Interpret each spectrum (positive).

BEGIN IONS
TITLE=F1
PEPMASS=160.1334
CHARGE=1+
82.0653 5 C5H8N+ (loss of C3H10O2)
100.0758 57 C5H10NO+ (loss of C3H8O)
101.0598 100 C5H9O2+ (loss of C3H9N)
118.0864 18 C5H12NO2+ (loss of C3H6)
143.0817 5
160.1327 10 precursor
END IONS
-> The ion is C8H18NO2+. Confidence 1.00. tR 36 s.

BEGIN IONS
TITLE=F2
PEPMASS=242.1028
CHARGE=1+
85.0286 11 C4H5O2+ (loss of C7H11NO3)
89.0421 3
106.0686 4
112.0395 19 C5H6NO2+ (loss of C6H10O3)
126.0661 4
150.0553 28 C8H8NO2+ (loss of C3H8O3)
152.0708 4 C8H10NO2+ (loss of C3H6O3)
196.0970 43 C10H14NO3+ (loss of CH2O2)
224.0915 11 C11H14NO4+ (loss of H2O)
242.1023 100 precursor
END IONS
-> C11H16NO5+; most likely C11H15NO5 as [M+H]+. No structure assigned. Confidence 0.76. tR 36 s.

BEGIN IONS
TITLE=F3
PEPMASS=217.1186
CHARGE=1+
84.0810 18 C5H10N+ (loss of C4H7NO4)
114.0915 12 C6H12NO+ (loss of C3H5NO3)
116.0708 100 C5H10NO2+ (loss of C4H7NO2)
129.1025 19 C6H13N2O+ (loss of C3H4O3)
130.0865 11 C6H12NO2+ (loss of C3H5NO2)
147.1129 5 C6H15N2O2+ (loss of C3H2O2)
158.0815 8 C7H12NO3+ (loss of C2H5NO)
199.1082 8 C9H15N2O3+ (loss of H2O)
217.1181 30 precursor
END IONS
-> C9H17N2O4+; most likely C9H16N2O4 as [M+H]+. No structure assigned. Confidence 0.95. tR 37 s.

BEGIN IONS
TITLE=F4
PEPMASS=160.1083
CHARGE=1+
82.0654 2 C5H8N+ (loss of CH6N2O2)
100.0758 24 C5H10NO+ (loss of CH4N2O)
101.0598 48 C5H9O2+ (loss of CH5N3)
113.9638 5
118.0864 8 C5H12NO2+ (loss of CH2N2)
143.0817 2 C6H11N2O2+ (loss of NH3)
160.1083 100 precursor
END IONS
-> C6H14N3O2+; most likely C6H13N3O2 as [M+H]+. No structure assigned. Class: Carboxylic acids and derivatives. Confidence 0.97. tR 37 s.
Chance of each structure for C6H13N3O2 [M+H]+: Guanidinobutyric acid methyl ester, COC(=O)CCCNC(=N)N, p=0.37; delta-guanidinovaleric acid, N=C(N)NCCCCC(=O)O, p=0.07; not listed, p=0.56

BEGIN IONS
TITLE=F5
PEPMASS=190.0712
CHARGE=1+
84.0446 29 C4H6NO+ (loss of C3H6O4)
102.0551 16 C4H8NO2+ (loss of C3H4O3)
130.0501 100 C5H8NO3+ (loss of C2H4O2)
144.1021 25
148.0606 16 C5H10NO4+ (loss of C2H2O)
END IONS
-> [M+H]+, C7H11NO5, C(CC(=O)O)C(NC(C)=O)C(=O)O, N-acetyl-dl-glutamic acid [level 2]. tR 38 s.

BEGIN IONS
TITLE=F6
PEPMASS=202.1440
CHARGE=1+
84.0810 2 C5H10N+ (loss of C5H10O3)
122.0966 2
128.0705 1
138.0550 1
138.1281 4 C9H16N+ (loss of CH2O2 + H2O)
156.1024 1
166.1229 24 C10H16NO+ (loss of 2 H2O)
184.0991 2
184.1335 21 C10H18NO2+ (loss of H2O)
202.1440 100 precursor
END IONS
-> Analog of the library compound (CC(O)CNCCCCCC(=O)O); mass difference +12.0000, +C. Formula C10H19NO3, [M+H]+. The link is tentative. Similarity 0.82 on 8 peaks. tR 38 s.

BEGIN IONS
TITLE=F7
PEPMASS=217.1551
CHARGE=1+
84.0810 78 C5H10N+ (loss of C5H11NO3)
129.1024 100 C6H13N2O+ (loss of C4H8O2)
130.0864 46 C6H12NO2+ (loss of C4H9NO)
147.1130 36 C6H15N2O2+ (loss of C4H6O)
154.1228 12 C9H16NO+ (loss of CH5NO2)
181.1337 8 C10H17N2O+ (loss of 2 H2O)
199.1443 7 C10H19N2O2+ (loss of H2O)
200.1294 5 C10H18NO3+ (loss of NH3)
217.1550 45 precursor
END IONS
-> Level 2: Lys-C4:0 | C10H20N2O3 | [M+H]+ | CCCC(=O)NC(CCCCN)C(=O)O Alternative with the same formula: C4:0 N-Acyl Lysine (CCCC(=O)NCCCCC(N)C(=O)O). tR 39 s.

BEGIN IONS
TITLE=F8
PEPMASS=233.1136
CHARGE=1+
84.0446 14 C4H6NO+ (loss of C5H11NO4)
86.0966 13 C5H12N+ (loss of C4H5NO5)
116.0707 32 C5H10NO2+ (loss of C4H7NO3)
130.0500 24 C5H8NO3+ (loss of C4H9NO2)
144.0656 4 C6H10NO3+ (loss of C3H7NO2)
145.0497 6 C6H9O4+ (loss of C3H8N2O)
155.0816 8 C7H11N2O2+ (loss of C2H6O3)
162.0763 100 C6H12NO4+ (loss of C3H5NO)
187.1080 10 C8H15N2O3+ (loss of CH2O2)
233.1132 10 precursor
END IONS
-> C9H17N2O5+; most likely C9H16N2O5 as [M+H]+. No structure assigned. Class: Carboxylic acids and derivatives. Confidence 0.96. tR 39 s.

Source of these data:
Organism: Mus musculus
Acquired on: Q Exactive
Material: feces
Extract: 50% methanol in water
Method: LC-MS/MS positive mode, Q Exactive, C18
Study: Sex differences in HCC mouse fecal
